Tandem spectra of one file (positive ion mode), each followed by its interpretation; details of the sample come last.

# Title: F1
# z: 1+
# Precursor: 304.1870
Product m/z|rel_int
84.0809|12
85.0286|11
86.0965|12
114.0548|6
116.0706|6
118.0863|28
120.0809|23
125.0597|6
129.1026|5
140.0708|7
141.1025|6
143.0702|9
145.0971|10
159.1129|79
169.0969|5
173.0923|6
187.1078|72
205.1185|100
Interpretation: Ion C13H26N3O5+, likely [M+H]+ of C13H25N3O5; structure open. tR 2.6 min.
Peaks:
- 84.0809 C5H10N+
- 85.0286 C4H5O2+
- 86.0965 C5H12N+
- 114.0548 C5H8NO2+
- 116.0706 C5H10NO2+
- 118.0863 C5H12NO2+
- 120.0809 C8H10N+
- 125.0597 C7H9O2+
- 129.1026 C6H13N2O+
- 140.0708 C7H10NO2+
- 141.1025 C7H13N2O+
- 143.0702 C7H11O3+
- 145.0971 C6H13N2O2+
- 159.1129 C7H15N2O2+
- 169.0969 C8H13N2O2+
- 173.0923 C7H13N2O3+
- 187.1078 C8H15N2O3+
- 205.1185 C8H17N2O4+ (C5H9NO lost)

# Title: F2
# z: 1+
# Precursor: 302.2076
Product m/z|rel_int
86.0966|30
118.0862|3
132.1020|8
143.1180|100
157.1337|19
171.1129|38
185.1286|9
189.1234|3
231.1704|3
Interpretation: Ion C14H28N3O4+, likely [M+H]+ of C14H27N3O4; structure open. tR 3.4 min.
Ranked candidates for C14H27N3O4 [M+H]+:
- Ala-Val-Leu, CC(C)CC(NC(=O)C(NC(=O)C(C)N)C(C)C)C(=O)O: 9%
- Ala-Val-Ile, CCC(C)C(NC(=O)C(NC(=O)C(C)N)C(C)C)C(=O)O: 6%
- something else: 85%
Peaks:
- 86.0966 C5H12N+
- 132.1020 C6H14NO2+
- 143.1180 C7H15N2O+
- 157.1337 C8H17N2O+
- 171.1129 C8H15N2O2+
- 185.1286 C9H17N2O2+

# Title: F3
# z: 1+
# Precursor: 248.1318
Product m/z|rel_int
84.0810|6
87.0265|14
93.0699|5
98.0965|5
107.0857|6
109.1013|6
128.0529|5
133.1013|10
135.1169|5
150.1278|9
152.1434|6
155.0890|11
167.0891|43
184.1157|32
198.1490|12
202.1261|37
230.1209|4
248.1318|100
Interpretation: The ion is C11H22NO3S+. tR 3.4 min.
Peaks:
- 84.0810 C5H10N+
- 87.0265 C4H7S+
- 93.0699 C7H9+
- 98.0965 C6H12N+
- 107.0857 C8H11+
- 109.1013 C8H13+
- 128.0529 C6H10NS+
- 133.1013 C10H13+
- 135.1169 C10H15+
- 150.1278 C10H16N+ (CH6O3S lost)
- 152.1434 C10H18N+ (CH4O3S lost)
- 155.0890 C9H15S+ (C2H7NO3 lost)
- 167.0891 C10H15S+ (CH7NO3 lost)
- 184.1157 C10H18NS+ (CH2O2 + H2O lost)
- 198.1490 C11H20NO2+ (H2OS lost)
- 202.1261 C10H20NOS+ (CH2O2 lost)
- 230.1209 C11H20NO2S+ (H2O lost)
- 248.1318 C11H22NO3S+ (precursor)

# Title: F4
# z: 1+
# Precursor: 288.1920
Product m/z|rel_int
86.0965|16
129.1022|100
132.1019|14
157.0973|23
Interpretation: Ion C13H26N3O4+, likely [M+H]+ of C13H25N3O4; structure open. Class: Carboxylic acids and derivatives. tR 3.4 min.
Ranked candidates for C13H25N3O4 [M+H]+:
- Gly-Val-Leu, CC(C)CC(NC(=O)C(NC(=O)CN)C(C)C)C(=O)O: 32%
- Gly-Val-Ile, CCC(C)C(NC(=O)C(NC(=O)CN)C(C)C)C(=O)O: 7%
- something else: 61%
Peaks:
- 86.0965 C5H12N+
- 129.1022 C6H13N2O+
- 132.1019 C6H14NO2+
- 157.0973 C7H13N2O2+

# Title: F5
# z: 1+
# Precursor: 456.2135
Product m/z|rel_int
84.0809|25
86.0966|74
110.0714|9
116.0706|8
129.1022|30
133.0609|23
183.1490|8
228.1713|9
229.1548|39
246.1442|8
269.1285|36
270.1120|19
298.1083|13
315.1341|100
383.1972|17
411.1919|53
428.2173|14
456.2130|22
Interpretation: Ion C24H30N3O6+, likely [M+H]+ of C24H29N3O6; structure open. tR 3.5 min.
Ranked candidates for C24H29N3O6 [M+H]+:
- Renieramide, CC(C)CC1NC(=O)C(N)Cc2ccc(O)c(c2)Oc2ccc(cc2)CC(C(=O)O)NC1=O: 43%
- CCC(C)C1NC(=O)C(N)Cc2ccc(O)c(c2)Oc2ccc(cc2)CC(C(=O)O)NC1=O (in silico): 3%
- CC(C)CC1NC(=O)C(N)Cc2ccc(O)c(c2)Oc2cccc(c2)CC(C(=O)O)NC1=O (in silico): 3%
- something else: 51%
Peaks:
- 84.0809 C5H10N+
- 86.0966 C5H12N+
- 110.0714 C5H8N3+
- 116.0706 C5H10NO2+
- 129.1022 C6H13N2O+
- 133.0609 C4H9N2O3+
- 183.1490 C10H19N2O+
- 228.1713 C11H22N3O2+
- 229.1548 C11H21N2O3+
- 246.1442 C10H20N3O4+
- 269.1285 C16H17N2O2+
- 270.1120 C16H16NO3+
- 298.1083 C17H16NO4+
- 315.1341 C17H19N2O4+
- 383.1972 C22H27N2O4+ (C2H3NO2 lost)
- 411.1919 C23H27N2O5+ (CH3NO lost)
- 428.2173 C23H30N3O5+ (CO lost)
- 456.2130 C24H30N3O6+ (precursor)

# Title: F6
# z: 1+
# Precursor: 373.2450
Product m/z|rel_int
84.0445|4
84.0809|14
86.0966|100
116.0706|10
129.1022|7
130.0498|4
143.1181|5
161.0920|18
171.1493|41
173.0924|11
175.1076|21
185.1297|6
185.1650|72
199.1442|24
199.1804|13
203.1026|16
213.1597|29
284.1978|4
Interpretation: Ion C17H33N4O5+, likely [M+H]+ of C17H32N4O5; structure open. tR 2.6 min.
Peaks:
- 84.0445 C4H6NO+
- 84.0809 C5H10N+
- 86.0966 C5H12N+
- 116.0706 C5H10NO2+
- 129.1022 C6H13N2O+
- 130.0498 C5H8NO3+
- 143.1181 C7H15N2O+
- 161.0920 C6H13N2O3+
- 171.1493 C9H19N2O+
- 173.0924 C7H13N2O3+
- 175.1076 C7H15N2O3+
- 185.1650 C10H21N2O+
- 199.1442 C10H19N2O2+
- 199.1804 C11H23N2O+
- 203.1026 C8H15N2O4+
- 213.1597 C11H21N2O2+
- 284.1978 C14H26N3O3+ (C3H7NO2 lost)

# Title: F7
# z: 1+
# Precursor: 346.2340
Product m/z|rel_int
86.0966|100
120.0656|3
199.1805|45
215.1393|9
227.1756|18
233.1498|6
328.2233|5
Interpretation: Ion C16H32N3O5+, likely [M+H]+ of C16H31N3O5; structure open. Class: Polypeptides. tR 2.9 min.
Peaks:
- 86.0966 C5H12N+
- 199.1805 C11H23N2O+
- 215.1393 C10H19N2O3+
- 227.1756 C12H23N2O2+
- 233.1498 C10H21N2O4+
- 328.2233 C16H30N3O4+ (H2O lost)

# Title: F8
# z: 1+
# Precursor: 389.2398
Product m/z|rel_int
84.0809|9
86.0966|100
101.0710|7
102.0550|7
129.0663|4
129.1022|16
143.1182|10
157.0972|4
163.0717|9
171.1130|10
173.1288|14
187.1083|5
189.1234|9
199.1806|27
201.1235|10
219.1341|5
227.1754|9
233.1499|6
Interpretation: Ion C17H33N4O6+, likely [M+H]+ of C17H32N4O6; structure open. tR 2.8 min.
Peaks:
- 84.0809 C5H10N+
- 86.0966 C5H12N+
- 101.0710 C4H9N2O+
- 102.0550 C4H8NO2+
- 129.0663 C5H9N2O2+
- 129.1022 C6H13N2O+
- 143.1182 C7H15N2O+
- 157.0972 C7H13N2O2+
- 163.0717 C5H11N2O4+
- 171.1130 C8H15N2O2+
- 173.1288 C8H17N2O2+
- 187.1083 C8H15N2O3+
- 189.1234 C8H17N2O3+
- 199.1806 C11H23N2O+
- 201.1235 C9H17N2O3+
- 219.1341 C9H19N2O4+
- 227.1754 C12H23N2O2+
- 233.1499 C10H21N2O4+

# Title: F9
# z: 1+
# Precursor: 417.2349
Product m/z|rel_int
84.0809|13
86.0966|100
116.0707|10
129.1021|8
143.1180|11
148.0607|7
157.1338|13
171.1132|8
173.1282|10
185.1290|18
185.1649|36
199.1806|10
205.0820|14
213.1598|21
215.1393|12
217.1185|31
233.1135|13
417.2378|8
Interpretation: Ion C18H33N4O7+, likely [M+H]+ of C18H32N4O7; structure open. tR 2.7 min.
Peaks:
- 84.0809 C5H10N+
- 86.0966 C5H12N+
- 116.0707 C5H10NO2+
- 129.1021 C6H13N2O+
- 143.1180 C7H15N2O+
- 148.0607 C5H10NO4+
- 157.1338 C8H17N2O+
- 171.1132 C8H15N2O2+
- 173.1282 C8H17N2O2+
- 185.1290 C9H17N2O2+
- 185.1649 C10H21N2O+
- 199.1806 C11H23N2O+
- 205.0820 C7H13N2O5+
- 213.1598 C11H21N2O2+
- 215.1393 C10H19N2O3+
- 217.1185 C9H17N2O4+
- 233.1135 C9H17N2O5+
- 417.2378 C18H33N4O7+ (precursor)

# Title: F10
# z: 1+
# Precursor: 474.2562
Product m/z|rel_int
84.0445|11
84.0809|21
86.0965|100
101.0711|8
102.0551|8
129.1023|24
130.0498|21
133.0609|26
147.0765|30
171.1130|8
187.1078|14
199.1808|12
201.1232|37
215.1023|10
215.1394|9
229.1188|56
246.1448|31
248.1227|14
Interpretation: The ion is C20H36N5O8+. tR 2.7 min.
Peaks:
- 84.0445 C4H6NO+
- 84.0809 C5H10N+
- 86.0965 C5H12N+
- 101.0711 C4H9N2O+
- 102.0551 C4H8NO2+
- 129.1023 C6H13N2O+
- 130.0498 C5H8NO3+
- 133.0609 C4H9N2O3+
- 147.0765 C5H11N2O3+
- 171.1130 C8H15N2O2+
- 187.1078 C8H15N2O3+
- 199.1808 C11H23N2O+
- 201.1232 C9H17N2O3+
- 215.1023 C9H15N2O4+
- 215.1394 C10H19N2O3+
- 229.1188 C10H17N2O4+
- 246.1448 C10H20N3O4+

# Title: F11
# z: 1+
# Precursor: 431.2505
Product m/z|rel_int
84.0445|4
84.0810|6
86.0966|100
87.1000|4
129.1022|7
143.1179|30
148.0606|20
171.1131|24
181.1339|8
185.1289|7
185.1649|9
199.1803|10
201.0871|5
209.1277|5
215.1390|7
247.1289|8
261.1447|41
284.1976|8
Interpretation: Ion C19H35N4O7+, likely [M+H]+ of C19H34N4O7; structure open. tR 3.0 min.
Peaks:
- 84.0445 C4H6NO+
- 84.0810 C5H10N+
- 86.0966 C5H12N+
- 129.1022 C6H13N2O+
- 143.1179 C7H15N2O+
- 148.0606 C5H10NO4+
- 171.1131 C8H15N2O2+
- 181.1339 C10H17N2O+
- 185.1289 C9H17N2O2+
- 185.1649 C10H21N2O+
- 199.1803 C11H23N2O+
- 201.0871 C8H13N2O4+
- 209.1277 C11H17N2O2+
- 215.1390 C10H19N2O3+
- 247.1289 C10H19N2O5+
- 261.1447 C11H21N2O5+
- 284.1976 C14H26N3O3+

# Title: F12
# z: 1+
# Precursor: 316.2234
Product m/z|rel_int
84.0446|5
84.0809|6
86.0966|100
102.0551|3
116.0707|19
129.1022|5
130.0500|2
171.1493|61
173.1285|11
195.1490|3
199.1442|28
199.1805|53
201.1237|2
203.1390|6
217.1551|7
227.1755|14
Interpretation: Ion C15H30N3O4+, likely [M+H]+ of C15H29N3O4; structure open. tR 3.1 min.
Ranked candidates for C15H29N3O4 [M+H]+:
- Leu-Leu-Ala, CC(C)CC(N)C(=O)NC(CC(C)C)C(=O)NC(C)C(=O)O: 14%
- Leu-Ile-Ala, CCC(C)C(NC(=O)C(N)CC(C)C)C(=O)NC(C)C(=O)O: 6%
- Ile-Leu-Ala, CCC(C)C(N)C(=O)NC(CC(C)C)C(=O)NC(C)C(=O)O: 5%
- Ile-Ile-Ala, CCC(C)C(N)C(=O)NC(C(=O)NC(C)C(=O)O)C(C)CC: 4%
- something else: 71%
Peaks:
- 84.0446 C4H6NO+
- 84.0809 C5H10N+
- 86.0966 C5H12N+
- 116.0707 C5H10NO2+
- 129.1022 C6H13N2O+
- 171.1493 C9H19N2O+
- 173.1285 C8H17N2O2+
- 199.1442 C10H19N2O2+
- 199.1805 C11H23N2O+
- 203.1390 C9H19N2O3+
- 217.1551 C10H21N2O3+ (C5H9NO lost)
- 227.1755 C12H23N2O2+ (C3H7NO2 lost)

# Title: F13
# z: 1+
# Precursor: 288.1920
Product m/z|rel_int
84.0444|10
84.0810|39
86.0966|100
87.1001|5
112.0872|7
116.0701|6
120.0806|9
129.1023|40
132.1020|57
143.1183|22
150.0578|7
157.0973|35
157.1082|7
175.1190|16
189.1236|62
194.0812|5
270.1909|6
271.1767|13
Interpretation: Ion C13H26N3O4+, likely [M+H]+ of C13H25N3O4; structure open. tR 3.5 min.
Ranked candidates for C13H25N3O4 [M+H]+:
- Val-Gly-Leu, CC(C)CC(NC(=O)CNC(=O)C(N)C(C)C)C(=O)O: 23%
- Val-Gly-Ile, CCC(C)C(NC(=O)CNC(=O)C(N)C(C)C)C(=O)O: 16%
- something else: 61%
Peaks:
- 84.0444 C4H6NO+
- 84.0810 C5H10N+
- 86.0966 C5H12N+
- 112.0872 C5H10N3+
- 116.0701 C5H10NO2+
- 120.0806 C8H10N+
- 129.1023 C6H13N2O+
- 132.1020 C6H14NO2+
- 143.1183 C7H15N2O+
- 157.0973 C7H13N2O2+
- 189.1236 C8H17N2O3+ (C5H9NO lost)

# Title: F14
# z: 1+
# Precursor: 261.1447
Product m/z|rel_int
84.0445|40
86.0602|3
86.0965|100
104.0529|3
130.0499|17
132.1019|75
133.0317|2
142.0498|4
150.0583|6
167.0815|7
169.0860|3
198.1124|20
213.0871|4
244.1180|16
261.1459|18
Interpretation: The ion is C11H21N2O5+. May be an in-source fragment. tR 2.6 min.
Peaks:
- 84.0445 C4H6NO+
- 86.0965 C5H12N+
- 130.0499 C5H8NO3+
- 132.1019 C6H14NO2+
- 142.0498 C6H8NO3+
- 167.0815 C8H11N2O2+ (C3H10O3 lost)
- 198.1124 C10H16NO3+ (CH5NO2 lost)
- 213.0871 C9H13N2O4+ (C2H8O lost)
- 244.1180 C11H18NO5+ (NH3 lost)
- 261.1459 C11H21N2O5+ (precursor)

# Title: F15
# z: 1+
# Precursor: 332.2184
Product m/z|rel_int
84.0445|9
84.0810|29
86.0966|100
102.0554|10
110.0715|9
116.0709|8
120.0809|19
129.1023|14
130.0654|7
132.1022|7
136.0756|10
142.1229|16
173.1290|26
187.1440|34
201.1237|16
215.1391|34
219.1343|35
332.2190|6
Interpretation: Ion C15H30N3O5+, likely [M+H]+ of C15H29N3O5; structure open. tR 3.4 min.
Ranked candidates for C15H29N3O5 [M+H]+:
- Ile-Thr-Val, CCC(C)C(N)C(=O)NC(C(=O)NC(C(=O)O)C(C)C)C(C)O: 27%
- Leu-Thr-Val, CC(C)CC(N)C(=O)NC(C(=O)NC(C(=O)O)C(C)C)C(C)O: 18%
- something else: 55%
Peaks:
- 84.0445 C4H6NO+
- 84.0810 C5H10N+
- 86.0966 C5H12N+
- 102.0554 C4H8NO2+
- 110.0715 C5H8N3+
- 116.0709 C5H10NO2+
- 120.0809 C8H10N+
- 129.1023 C6H13N2O+
- 130.0654 C9H8N+
- 132.1022 C6H14NO2+
- 136.0756 C8H10NO+
- 142.1229 C8H16NO+
- 173.1290 C8H17N2O2+
- 187.1440 C9H19N2O2+
- 201.1237 C9H17N2O3+
- 215.1391 C10H19N2O3+
- 219.1343 C9H19N2O4+
- 332.2190 C15H30N3O5+ (precursor)

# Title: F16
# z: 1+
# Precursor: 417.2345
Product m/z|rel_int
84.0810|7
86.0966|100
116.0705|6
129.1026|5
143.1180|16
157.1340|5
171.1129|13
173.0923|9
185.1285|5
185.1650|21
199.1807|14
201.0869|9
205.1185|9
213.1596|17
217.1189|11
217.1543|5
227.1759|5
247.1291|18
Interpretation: Ion C18H33N4O7+, likely [M+H]+ of C18H32N4O7; structure open. tR 2.8 min.
Peaks:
- 84.0810 C5H10N+
- 86.0966 C5H12N+
- 116.0705 C5H10NO2+
- 129.1026 C6H13N2O+
- 143.1180 C7H15N2O+
- 157.1340 C8H17N2O+
- 171.1129 C8H15N2O2+
- 173.0923 C7H13N2O3+
- 185.1285 C9H17N2O2+
- 185.1650 C10H21N2O+
- 199.1807 C11H23N2O+
- 201.0869 C8H13N2O4+
- 205.1185 C8H17N2O4+
- 213.1596 C11H21N2O2+
- 217.1189 C9H17N2O4+
- 217.1543 C10H21N2O3+
- 227.1759 C12H23N2O2+
- 247.1291 C10H19N2O5+

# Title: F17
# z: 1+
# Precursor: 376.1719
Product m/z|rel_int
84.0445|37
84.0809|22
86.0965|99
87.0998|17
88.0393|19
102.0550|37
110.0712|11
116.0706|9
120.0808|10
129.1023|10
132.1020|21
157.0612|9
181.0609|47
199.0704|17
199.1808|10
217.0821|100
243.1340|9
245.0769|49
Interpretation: Ion C15H26N3O8+, likely [M+H]+ of C15H25N3O8; structure open. tR 2.7 min.
Ranked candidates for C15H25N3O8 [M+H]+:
- Asp-Glu-Leu, CC(C)CC(NC(=O)C(CCC(=O)O)NC(=O)C(N)CC(=O)O)C(=O)O: 10%
- Asp-Glu-Ile, CCC(C)C(NC(=O)C(CCC(=O)O)NC(=O)C(N)CC(=O)O)C(=O)O: 7%
- Glu-Asp-Ile, CCC(C)C(NC(=O)C(CC(=O)O)NC(=O)C(N)CCC(=O)O)C(=O)O: 4%
- something else: 79%
Peaks:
- 84.0445 C4H6NO+
- 84.0809 C5H10N+
- 86.0965 C5H12N+
- 88.0393 C3H6NO2+
- 102.0550 C4H8NO2+
- 110.0712 C5H8N3+
- 116.0706 C5H10NO2+
- 120.0808 C8H10N+
- 129.1023 C6H13N2O+
- 132.1020 C6H14NO2+
- 157.0612 C6H9N2O3+
- 181.0609 C8H9N2O3+
- 199.1808 C11H23N2O+
- 217.0821 C8H13N2O5+
- 243.1340 C11H19N2O4+
- 245.0769 C9H13N2O6+

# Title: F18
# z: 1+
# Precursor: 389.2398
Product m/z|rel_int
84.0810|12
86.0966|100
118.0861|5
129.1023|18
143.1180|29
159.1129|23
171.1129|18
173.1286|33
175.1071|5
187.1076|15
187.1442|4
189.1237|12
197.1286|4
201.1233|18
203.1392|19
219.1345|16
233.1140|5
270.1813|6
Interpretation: Ion C17H33N4O6+, likely [M+H]+ of C17H32N4O6; structure open. tR 2.9 min.
Peaks:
- 84.0810 C5H10N+
- 86.0966 C5H12N+
- 118.0861 C5H12NO2+
- 129.1023 C6H13N2O+
- 143.1180 C7H15N2O+
- 159.1129 C7H15N2O2+
- 171.1129 C8H15N2O2+
- 173.1286 C8H17N2O2+
- 175.1071 C7H15N2O3+
- 187.1076 C8H15N2O3+
- 187.1442 C9H19N2O2+
- 189.1237 C8H17N2O3+
- 197.1286 C10H17N2O2+
- 201.1233 C9H17N2O3+
- 203.1392 C9H19N2O3+
- 219.1345 C9H19N2O4+
- 233.1140 C9H17N2O5+
- 270.1813 C13H24N3O3+

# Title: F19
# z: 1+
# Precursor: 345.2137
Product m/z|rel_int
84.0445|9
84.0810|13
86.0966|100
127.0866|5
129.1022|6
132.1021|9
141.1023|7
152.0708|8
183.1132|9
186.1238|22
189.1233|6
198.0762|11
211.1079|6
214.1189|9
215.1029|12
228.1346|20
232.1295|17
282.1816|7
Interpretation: Ion C15H29N4O5+, likely [M+H]+ of C15H28N4O5; structure open. tR 3.2 min.
Peaks:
- 84.0445 C4H6NO+
- 84.0810 C5H10N+
- 86.0966 C5H12N+
- 127.0866 C6H11N2O+
- 129.1022 C6H13N2O+
- 132.1021 C6H14NO2+
- 141.1023 C7H13N2O+
- 152.0708 C8H10NO2+
- 183.1132 C9H15N2O2+
- 186.1238 C8H16N3O2+
- 189.1233 C8H17N2O3+
- 198.0762 C9H12NO4+
- 211.1079 C10H15N2O3+
- 214.1189 C9H16N3O3+
- 215.1029 C9H15N2O4+
- 228.1346 C10H18N3O3+
- 232.1295 C9H18N3O4+
- 282.1816 C14H24N3O3+ (CH5NO2 lost)

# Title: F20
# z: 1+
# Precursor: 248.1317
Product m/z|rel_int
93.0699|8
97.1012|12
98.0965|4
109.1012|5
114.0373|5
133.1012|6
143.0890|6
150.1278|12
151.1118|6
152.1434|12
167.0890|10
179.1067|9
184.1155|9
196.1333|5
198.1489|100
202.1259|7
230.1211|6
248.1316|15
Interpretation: Tentative composition C11H22NO3S+. tR 3.5 min.
Peaks:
- 93.0699 C7H9+
- 97.1012 C7H13+
- 98.0965 C6H12N+
- 109.1012 C8H13+
- 114.0373 C5H8NS+
- 133.1012 C10H13+
- 143.0890 C8H15S+
- 150.1278 C10H16N+ (CH6O3S lost)
- 151.1118 C10H15O+ (CH7NO2S lost)
- 152.1434 C10H18N+ (CH4O3S lost)
- 167.0890 C10H15S+ (CH7NO3 lost)
- 179.1067 C11H15O2+ (H7NOS lost)
- 184.1155 C10H18NS+ (CH2O2 + H2O lost)
- 196.1333 C11H18NO2+ (H4OS lost)
- 198.1489 C11H20NO2+ (H2OS lost)
- 202.1259 C10H20NOS+ (CH2O2 lost)
- 230.1211 C11H20NO2S+ (H2O lost)
- 248.1316 C11H22NO3S+ (precursor)

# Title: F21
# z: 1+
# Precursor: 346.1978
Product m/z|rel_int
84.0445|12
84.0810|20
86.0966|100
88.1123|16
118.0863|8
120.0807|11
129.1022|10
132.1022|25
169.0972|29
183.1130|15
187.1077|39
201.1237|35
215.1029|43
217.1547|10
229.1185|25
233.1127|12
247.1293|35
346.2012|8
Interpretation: Ion C15H28N3O6+, likely [M+H]+ of C15H27N3O6; structure open. tR 3.5 min.
Ranked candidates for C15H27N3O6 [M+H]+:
- Val-Asp-Ile, CCC(C)C(NC(=O)C(CC(=O)O)NC(=O)C(N)C(C)C)C(=O)O: 6%
- Asp-Val-Ile, CCC(C)C(NC(=O)C(NC(=O)C(N)CC(=O)O)C(C)C)C(=O)O: 4%
- Leu-Asp-Val, CC(C)CC(N)C(=O)NC(CC(=O)O)C(=O)NC(C(=O)O)C(C)C: 4%
- Val-Asp-Leu, CC(C)CC(NC(=O)C(CC(=O)O)NC(=O)C(N)C(C)C)C(=O)O: 3%
- Asp-Val-Leu, CC(C)CC(NC(=O)C(NC(=O)C(N)CC(=O)O)C(C)C)C(=O)O: 3%
- something else: 80%
Peaks:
- 84.0445 C4H6NO+
- 84.0810 C5H10N+
- 86.0966 C5H12N+
- 88.1123 C5H14N+
- 118.0863 C5H12NO2+
- 120.0807 C8H10N+
- 129.1022 C6H13N2O+
- 132.1022 C6H14NO2+
- 169.0972 C8H13N2O2+
- 183.1130 C9H15N2O2+
- 187.1077 C8H15N2O3+
- 201.1237 C9H17N2O3+
- 215.1029 C9H15N2O4+
- 217.1547 C10H21N2O3+
- 229.1185 C10H17N2O4+
- 233.1127 C9H17N2O5+
- 247.1293 C10H19N2O5+ (C5H9NO lost)
- 346.2012 C15H28N3O6+ (precursor)

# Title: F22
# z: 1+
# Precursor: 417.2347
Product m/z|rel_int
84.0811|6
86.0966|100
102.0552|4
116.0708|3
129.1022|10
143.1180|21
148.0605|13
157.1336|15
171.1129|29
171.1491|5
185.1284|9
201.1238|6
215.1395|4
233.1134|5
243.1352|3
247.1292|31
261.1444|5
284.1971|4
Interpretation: Ion C18H33N4O7+, likely [M+H]+ of C18H32N4O7; structure open. tR 2.9 min.
Peaks:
- 84.0811 C5H10N+
- 86.0966 C5H12N+
- 129.1022 C6H13N2O+
- 143.1180 C7H15N2O+
- 148.0605 C5H10NO4+
- 157.1336 C8H17N2O+
- 171.1129 C8H15N2O2+
- 171.1491 C9H19N2O+
- 185.1284 C9H17N2O2+
- 201.1238 C9H17N2O3+
- 233.1134 C9H17N2O5+
- 247.1292 C10H19N2O5+
- 261.1444 C11H21N2O5+
- 284.1971 C14H26N3O3+

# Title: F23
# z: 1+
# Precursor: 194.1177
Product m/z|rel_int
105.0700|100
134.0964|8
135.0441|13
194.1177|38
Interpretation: The ion is C11H16NO2+. tR 3.1 min.
Peaks:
- 105.0700 C8H9+ (C3H7NO2 lost)
- 134.0964 C9H12N+ (C2H4O2 lost)
- 135.0441 C8H7O2+ (C3H9N lost)
- 194.1177 C11H16NO2+ (precursor)

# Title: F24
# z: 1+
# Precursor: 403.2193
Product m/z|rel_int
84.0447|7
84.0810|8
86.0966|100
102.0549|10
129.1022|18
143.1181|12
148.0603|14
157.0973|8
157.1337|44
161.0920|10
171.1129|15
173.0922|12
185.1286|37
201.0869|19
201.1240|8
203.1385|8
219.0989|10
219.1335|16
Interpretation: Ion C17H31N4O7+, likely [M+H]+ of C17H30N4O7; structure open. Class: Polypeptides. tR 2.8 min.
Peaks:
- 84.0447 C4H6NO+
- 84.0810 C5H10N+
- 86.0966 C5H12N+
- 102.0549 C4H8NO2+
- 129.1022 C6H13N2O+
- 143.1181 C7H15N2O+
- 148.0603 C5H10NO4+
- 157.0973 C7H13N2O2+
- 157.1337 C8H17N2O+
- 161.0920 C6H13N2O3+
- 171.1129 C8H15N2O2+
- 173.0922 C7H13N2O3+
- 185.1286 C9H17N2O2+
- 201.0869 C8H13N2O4+
- 201.1240 C9H17N2O3+
- 203.1385 C9H19N2O3+
- 219.1335 C9H19N2O4+

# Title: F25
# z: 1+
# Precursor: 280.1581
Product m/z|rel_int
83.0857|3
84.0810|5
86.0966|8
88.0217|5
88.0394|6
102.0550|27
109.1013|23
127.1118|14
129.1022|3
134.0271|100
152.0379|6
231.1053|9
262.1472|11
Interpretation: Ion C12H26NO4S+, likely [M+H]+ of C12H25NO4S; structure open. tR 3.4 min.
Peaks:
- 84.0810 C5H10N+
- 86.0966 C5H12N+
- 88.0217 C3H6NS+
- 88.0394 C3H6NO2+
- 102.0550 C4H8NO2+
- 109.1013 C8H13+
- 127.1118 C8H15O+
- 134.0271 C4H8NO2S+
- 152.0379 C4H10NO3S+
- 231.1053 C11H19O3S+ (CH7NO lost)
- 262.1472 C12H24NO3S+ (H2O lost)

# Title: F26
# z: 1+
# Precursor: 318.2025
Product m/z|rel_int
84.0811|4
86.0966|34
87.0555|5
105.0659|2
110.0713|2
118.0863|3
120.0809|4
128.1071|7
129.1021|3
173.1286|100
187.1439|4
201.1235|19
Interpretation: Ion C14H28N3O5+, likely [M+H]+ of C14H27N3O5; structure open. Class: Carboxylic acids and derivatives. tR 3.2 min.
Ranked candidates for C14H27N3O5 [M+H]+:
- Ser-Leu-Val, CC(C)CC(NC(=O)C(N)CO)C(=O)NC(C(=O)O)C(C)C: 19%
- Ser-Ile-Val, CCC(C)C(NC(=O)C(N)CO)C(=O)NC(C(=O)O)C(C)C: 11%
- something else: 70%
Peaks:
- 84.0811 C5H10N+
- 86.0966 C5H12N+
- 87.0555 C3H7N2O+
- 120.0809 C8H10N+
- 128.1071 C7H14NO+
- 173.1286 C8H17N2O2+
- 187.1439 C9H19N2O2+
- 201.1235 C9H17N2O3+

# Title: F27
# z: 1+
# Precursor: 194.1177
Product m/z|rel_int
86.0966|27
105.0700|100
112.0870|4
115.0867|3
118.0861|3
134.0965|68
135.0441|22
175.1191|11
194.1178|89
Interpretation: Ion C11H16NO2+, likely [M+H]+ of C11H15NO2; structure open. tR 2.7 min.
Ranked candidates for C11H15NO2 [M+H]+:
- 3-(2-phenylethylamino)propanoic acid, O=C(O)CCNCCc1ccccc1: 34%
- something else: 66%
Peaks:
- 86.0966 C5H12N+
- 105.0700 C8H9+ (C3H7NO2 lost)
- 134.0965 C9H12N+ (C2H4O2 lost)
- 135.0441 C8H7O2+ (C3H9N lost)
- 194.1178 C11H16NO2+ (precursor)

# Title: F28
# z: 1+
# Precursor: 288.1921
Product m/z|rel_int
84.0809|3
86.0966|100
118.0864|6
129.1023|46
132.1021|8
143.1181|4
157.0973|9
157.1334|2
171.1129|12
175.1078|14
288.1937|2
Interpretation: Ion C13H26N3O4+, likely [M+H]+ of C13H25N3O4; structure open. tR 3.2 min.
Ranked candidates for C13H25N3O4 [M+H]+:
- Gly-Val-Leu, CC(C)CC(NC(=O)C(NC(=O)CN)C(C)C)C(=O)O: 10%
- Gly-Leu-Val, CC(C)CC(NC(=O)CN)C(=O)NC(C(=O)O)C(C)C: 8%
- Leu-Gly-Val, CC(C)CC(N)C(=O)NCC(=O)NC(C(=O)O)C(C)C: 7%
- Gly-Ile-Val, CCC(C)C(NC(=O)CN)C(=O)NC(C(=O)O)C(C)C: 6%
- Gly-Val-Ile, CCC(C)C(NC(=O)C(NC(=O)CN)C(C)C)C(=O)O: 5%
- something else: 64%
Peaks:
- 86.0966 C5H12N+
- 118.0864 C5H12NO2+
- 129.1023 C6H13N2O+
- 132.1021 C6H14NO2+
- 143.1181 C7H15N2O+
- 157.0973 C7H13N2O2+
- 171.1129 C8H15N2O2+
- 175.1078 C7H15N2O3+
- 288.1937 C13H26N3O4+ (precursor)

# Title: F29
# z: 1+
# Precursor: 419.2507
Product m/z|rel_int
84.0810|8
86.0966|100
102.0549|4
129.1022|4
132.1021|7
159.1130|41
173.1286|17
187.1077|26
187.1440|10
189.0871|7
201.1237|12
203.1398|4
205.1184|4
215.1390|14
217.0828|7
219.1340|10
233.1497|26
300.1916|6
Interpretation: Ion C18H35N4O7+, likely [M+H]+ of C18H34N4O7; structure open. tR 2.7 min.
Peaks:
- 84.0810 C5H10N+
- 86.0966 C5H12N+
- 129.1022 C6H13N2O+
- 132.1021 C6H14NO2+
- 159.1130 C7H15N2O2+
- 173.1286 C8H17N2O2+
- 187.1077 C8H15N2O3+
- 187.1440 C9H19N2O2+
- 189.0871 C7H13N2O4+
- 201.1237 C9H17N2O3+
- 205.1184 C8H17N2O4+
- 215.1390 C10H19N2O3+
- 217.0828 C8H13N2O5+
- 219.1340 C9H19N2O4+
- 233.1497 C10H21N2O4+
- 300.1916 C14H26N3O4+

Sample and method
Study organism: Coral
MS platform: Q Exactive
Study: Coral Organelles
